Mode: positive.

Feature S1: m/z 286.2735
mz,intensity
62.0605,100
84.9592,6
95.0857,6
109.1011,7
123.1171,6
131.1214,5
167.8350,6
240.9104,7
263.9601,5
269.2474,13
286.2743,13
NAE 15:0, C17H35NO2, [M+H]+; N-acylethanolamine by its class-specific fragments. Retention time: 6.7 min.
Peak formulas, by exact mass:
62.0605 C2H8NO+
95.0857 C7H11+ loss of C10H25NO2
109.1011 C8H13+ loss of C9H23NO2
123.1171 C9H15+ loss of C8H21NO2
269.2474 C17H33O2+ loss of NH3
286.2743 C17H36NO2+ precursor

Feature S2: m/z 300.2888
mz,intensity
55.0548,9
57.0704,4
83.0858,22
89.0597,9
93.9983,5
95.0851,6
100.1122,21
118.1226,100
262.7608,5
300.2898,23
C18H38NO2+; most likely C18H37NO2 as [M+H]+. No structure assigned. Estimated probability 0.93. Retention time: 6.6 min.
Peak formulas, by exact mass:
55.0548 C4H7+
83.0858 C6H11+
95.0851 C7H11+
100.1122 C6H14N+
118.1226 C6H16NO+ loss of C12H22O
300.2898 C18H38NO2+ precursor
Candidates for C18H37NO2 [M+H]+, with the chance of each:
0.15 N-(6-hydroxyhexyl)dodecanamide, CCCCCCCCCCCC(=O)NCCCCCCO
0.06 N-(1-hydroxyhexan-2-yl)dodecanamide, CCCCCCCCCCCC(=O)NC(CO)CCCC
0.04 N-[(2R)-1-hydroxy-4-methylpentan-2-yl]dodecanamide, CCCCCCCCCCCC(=O)NC(CO)CC(C)C
0.75 not listed

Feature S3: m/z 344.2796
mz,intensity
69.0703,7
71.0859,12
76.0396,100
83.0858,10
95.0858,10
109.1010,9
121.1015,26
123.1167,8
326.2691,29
Ion formula C19H38NO4+; adduct and structure open. Likely class: Carboxylic acids and derivatives. Estimated probability 1.00. Retention time: 6.7 min.
Peak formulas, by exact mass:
69.0703 C5H9+
71.0859 C5H11+
76.0396 C2H6NO2+
83.0858 C6H11+
95.0858 C7H11+
109.1010 C8H13+
121.1015 C9H13+
123.1167 C9H15+
326.2691 C19H36NO3+ loss of H2O

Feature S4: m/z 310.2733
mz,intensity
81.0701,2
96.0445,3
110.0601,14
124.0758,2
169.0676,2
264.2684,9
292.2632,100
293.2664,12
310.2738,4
Ion formula C19H36NO2+; adduct and structure open. Estimated probability 1.00. Retention time: 6.9 min.
Peak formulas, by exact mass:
110.0601 C6H8NO+
264.2684 C18H34N+ loss of CH2O2
292.2632 C19H34NO+ loss of H2O
310.2738 C19H36NO2+ precursor

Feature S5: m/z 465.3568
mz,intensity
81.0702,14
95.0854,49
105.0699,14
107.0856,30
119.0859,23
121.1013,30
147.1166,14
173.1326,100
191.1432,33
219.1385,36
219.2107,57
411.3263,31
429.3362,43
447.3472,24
Ion formula C28H49O5+; adduct and structure open. Estimated probability 0.99. Retention time: 6.4 min.
Peak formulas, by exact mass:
81.0702 C6H9+
95.0854 C7H11+
105.0699 C8H9+
107.0856 C8H11+
119.0859 C9H11+
121.1013 C9H13+
147.1166 C11H15+
173.1326 C13H17+
191.1432 C13H19O+
219.1385 C14H19O2+
219.2107 C16H27+
411.3263 C28H43O2+ loss of 3 H2O
429.3362 C28H45O3+ loss of 2 H2O
447.3472 C28H47O4+ loss of H2O

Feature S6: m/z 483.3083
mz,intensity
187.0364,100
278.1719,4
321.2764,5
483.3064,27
Ion formula C28H44NaO5+; adduct and structure open. Another ion of the same compound would help confirm this. Estimated probability 0.97. Retention time: 7.8 min.
Peak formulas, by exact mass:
187.0364 C9H8NaO3+
321.2764 C19H38NaO2+ loss of C9H6O3
483.3064 C28H44NaO5+ precursor

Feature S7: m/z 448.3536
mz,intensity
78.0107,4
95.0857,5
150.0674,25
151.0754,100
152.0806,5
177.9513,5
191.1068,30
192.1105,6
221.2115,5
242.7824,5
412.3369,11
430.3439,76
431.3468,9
Best formula C26H45N3O3 as [M+H]+; not identified further. Retention time: 7.4 min.
Peak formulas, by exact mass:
95.0857 C7H11+
150.0674 C9H10O2+•
151.0754 C9H11O2+
191.1068 C12H15O2+
430.3439 C26H44N3O2+ loss of H2O

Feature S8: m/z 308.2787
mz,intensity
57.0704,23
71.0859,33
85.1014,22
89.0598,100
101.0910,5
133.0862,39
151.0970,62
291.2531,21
C16H38NO4+; most likely C16H34O4 as [M+NH4]+. No structure assigned. Likely class: Organooxygen compounds. Estimated probability 0.97. Retention time: 6.2 min.
Peak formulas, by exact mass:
57.0704 C4H9+
71.0859 C5H11+
85.1014 C6H13+
151.0970 C6H15O4+ loss of C10H23N
291.2531 C16H35O4+ loss of NH3
Candidates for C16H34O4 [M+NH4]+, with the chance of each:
0.49 2-[2-(2-decoxyethoxy)ethoxy]ethanol, CCCCCCCCCCOCCOCCOCCO
0.14 2-[2-[2-(8-methylnonoxy)ethoxy]ethoxy]ethanol, CC(C)CCCCCCCOCCOCCOCCO
0.06 2-[2-[2-(3-methylnonoxy)ethoxy]ethoxy]ethanol, CCCCCCC(C)CCOCCOCCOCCO
0.04 2-[2-[2-(7-methylnonoxy)ethoxy]ethoxy]ethanol, CCC(C)CCCCCCOCCOCCOCCO
0.27 not listed

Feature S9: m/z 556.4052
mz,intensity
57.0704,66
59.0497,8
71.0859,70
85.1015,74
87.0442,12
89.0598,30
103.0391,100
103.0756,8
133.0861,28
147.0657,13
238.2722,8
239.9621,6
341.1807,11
C27H58NO10+; most likely C27H54O10 as [M+NH4]+. No structure assigned. Estimated probability 0.97. Retention time: 6.5 min.
Peak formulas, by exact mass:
57.0704 C4H9+
59.0497 C3H7O+
71.0859 C5H11+
85.1015 C6H13+
87.0442 C4H7O2+
89.0598 C4H9O2+
103.0391 C4H7O3+
103.0756 C5H11O2+
133.0861 C6H13O3+
147.0657 C6H11O4+
341.1807 C14H29O9+

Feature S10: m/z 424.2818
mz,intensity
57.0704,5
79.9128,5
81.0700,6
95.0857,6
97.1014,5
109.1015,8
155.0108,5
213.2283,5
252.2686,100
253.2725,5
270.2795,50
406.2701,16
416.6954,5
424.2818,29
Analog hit: LPE O-16:1 | [M+H]+ | delta -14.0157 | -CH2. That gives C20H42NO6P ([M+H]+). Likely change: one CH2 fewer (demethylated form or lower homolog). The scaffold is a hypothesis. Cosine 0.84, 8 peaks. Retention time: 6.0 min.
Peak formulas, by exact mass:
81.0700 C6H9+
95.0857 C7H11+
97.1014 C7H13+
155.0108 C3H8O5P+
252.2686 C17H34N+ loss of C3H9O6P
270.2795 C17H36NO+ loss of C3H7O5P
406.2701 C20H41NO5P+ loss of H2O
424.2818 C20H43NO6P+ precursor

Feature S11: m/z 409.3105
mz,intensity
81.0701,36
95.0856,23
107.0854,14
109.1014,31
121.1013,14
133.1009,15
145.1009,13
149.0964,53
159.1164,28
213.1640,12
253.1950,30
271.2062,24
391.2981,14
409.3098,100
Tentative composition C28H41O2+. Another ion of the same compound would help confirm this. Estimated probability 0.90. Retention time: 5.9 min.
Peak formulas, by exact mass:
81.0701 C6H9+
95.0856 C7H11+
107.0854 C8H11+
109.1014 C8H13+
121.1013 C9H13+
133.1009 C10H13+
145.1009 C11H13+
149.0964 C10H13O+
159.1164 C12H15+
213.1640 C16H21+ loss of C12H20O2
253.1950 C19H25+ loss of C9H16O2
271.2062 C19H27O+ loss of C9H14O
391.2981 C28H39O+ loss of H2O
409.3098 C28H41O2+ precursor

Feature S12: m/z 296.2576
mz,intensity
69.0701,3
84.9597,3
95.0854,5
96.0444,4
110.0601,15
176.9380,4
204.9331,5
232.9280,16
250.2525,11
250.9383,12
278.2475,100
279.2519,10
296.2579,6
Ion formula C18H34NO2+; adduct and structure open. Estimated probability 0.99. Retention time: 6.6 min.
Peak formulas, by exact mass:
95.0854 C7H11+
96.0444 C5H6NO+
110.0601 C6H8NO+ loss of C12H26O
250.2525 C17H32N+ loss of CH2O2
278.2475 C18H32NO+ loss of H2O
296.2579 C18H34NO2+ precursor

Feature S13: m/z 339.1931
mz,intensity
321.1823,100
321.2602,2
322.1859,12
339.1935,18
C20H28NaO3+; most likely C20H28O3 as [M+Na]+. No structure assigned. Estimated probability 0.91. Retention time: 5.8 min.
Peak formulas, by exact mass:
321.1823 C20H26NaO2+ loss of H2O
339.1935 C20H28NaO3+ precursor
Candidates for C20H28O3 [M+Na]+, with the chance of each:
0.46 CC(C)(O)c1ccc2c(c1)CCC1C(C)(C(=O)O)CCCC21C
0.10 CC(C)c1ccc2c(c1)C(O)CC1C(C)(C(=O)O)CCCC21C
0.44 not listed

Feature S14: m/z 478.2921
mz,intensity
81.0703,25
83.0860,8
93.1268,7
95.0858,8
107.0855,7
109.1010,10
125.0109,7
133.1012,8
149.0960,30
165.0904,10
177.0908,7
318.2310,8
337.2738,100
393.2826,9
LPE 18:2, C23H44NO7P, [M+H]+; lysophosphatidylethanolamine by its class-specific fragments. Retention time: 5.9 min.
Peak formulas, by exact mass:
81.0703 C6H9+
83.0860 C6H11+
95.0858 C7H11+
107.0855 C8H11+
109.1010 C8H13+
133.1012 C10H13+
149.0960 C10H13O+
165.0904 C10H13O2+
177.0908 C11H13O2+
337.2738 C21H37O3+ loss of C2H8NO4P

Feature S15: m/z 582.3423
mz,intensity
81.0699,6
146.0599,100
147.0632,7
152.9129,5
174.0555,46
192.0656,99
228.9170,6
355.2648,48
C34H48NO7+; most likely C34H47NO7 as [M+H]+. No structure assigned. Likely class: Steroids and steroid derivatives. Estimated probability 0.96. Retention time: 5.8 min.
Peak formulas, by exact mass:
81.0699 C6H9+
146.0599 C9H8NO+
174.0555 C10H8NO2+
192.0656 C10H10NO3+
355.2648 C24H35O2+
Candidates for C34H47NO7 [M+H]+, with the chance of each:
0.17 CC(CCC(=O)O)C1CCC2C3C(O)CC4CC(OC(=O)CC5C(=O)Nc6ccccc65)CCC4(C)C3CC(O)C12C (in silico)
0.83 not listed

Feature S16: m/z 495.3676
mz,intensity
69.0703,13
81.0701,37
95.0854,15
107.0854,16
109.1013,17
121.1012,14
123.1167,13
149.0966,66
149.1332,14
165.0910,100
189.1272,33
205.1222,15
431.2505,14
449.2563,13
C29H51O6+; most likely C29H50O6 as [M+H]+. No structure assigned. Likely class: Prenol lipids. Estimated probability 0.94. Retention time: 5.7 min.
Peak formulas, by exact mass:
69.0703 C5H9+
81.0701 C6H9+
95.0854 C7H11+
107.0854 C8H11+
109.1013 C8H13+
121.1012 C9H13+
123.1167 C9H15+
149.0966 C10H13O+
149.1332 C11H17+
165.0910 C10H13O2+
189.1272 C13H17O+
205.1222 C13H17O2+

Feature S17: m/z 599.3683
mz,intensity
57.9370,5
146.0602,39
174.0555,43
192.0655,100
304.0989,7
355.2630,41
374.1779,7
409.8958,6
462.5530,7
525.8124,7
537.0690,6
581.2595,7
C34H51N2O7+; most likely C34H47NO7 as [M+NH4]+. No structure assigned. Likely class: Steroids and steroid derivatives. Estimated probability 0.96. Retention time: 5.9 min.
Peak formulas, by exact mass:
146.0602 C9H8NO+
174.0555 C10H8NO2+
192.0655 C10H10NO3+
355.2630 C24H35O2+
Candidates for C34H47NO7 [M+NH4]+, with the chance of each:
0.15 CC(CCC(=O)O)C1CCC2C3C(O)CC4CC(OC(=O)CC5C(=O)Nc6ccccc65)CCC4(C)C3CC(O)C12C (in silico)
0.85 not listed

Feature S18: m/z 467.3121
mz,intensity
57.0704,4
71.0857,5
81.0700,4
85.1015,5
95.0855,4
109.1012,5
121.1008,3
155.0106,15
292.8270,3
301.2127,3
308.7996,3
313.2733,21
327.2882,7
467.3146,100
Ion formula C28H44NaO4+; adduct and structure open. Another ion of the same compound would help confirm this. Estimated probability 0.90. Retention time: 6.5 min.
Peak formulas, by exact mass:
57.0704 C4H9+
71.0857 C5H11+
81.0700 C6H9+
85.1015 C6H13+
95.0855 C7H11+
109.1012 C8H13+
121.1008 C9H13+
301.2127 C18H30NaO2+ loss of C10H14O2
313.2733 C19H37O3+ loss of C9H7NaO
327.2882 C20H39O3+ loss of C8H5NaO
467.3146 C28H44NaO4+ precursor

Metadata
Source: Rattus norvegicus
Acquired on: maXis
Preparation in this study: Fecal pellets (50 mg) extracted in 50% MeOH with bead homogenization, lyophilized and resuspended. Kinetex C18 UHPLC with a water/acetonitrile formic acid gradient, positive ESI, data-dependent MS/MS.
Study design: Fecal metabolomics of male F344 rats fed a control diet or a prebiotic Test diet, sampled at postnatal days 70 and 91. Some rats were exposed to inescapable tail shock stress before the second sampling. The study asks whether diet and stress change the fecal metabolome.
Material: feces
Method: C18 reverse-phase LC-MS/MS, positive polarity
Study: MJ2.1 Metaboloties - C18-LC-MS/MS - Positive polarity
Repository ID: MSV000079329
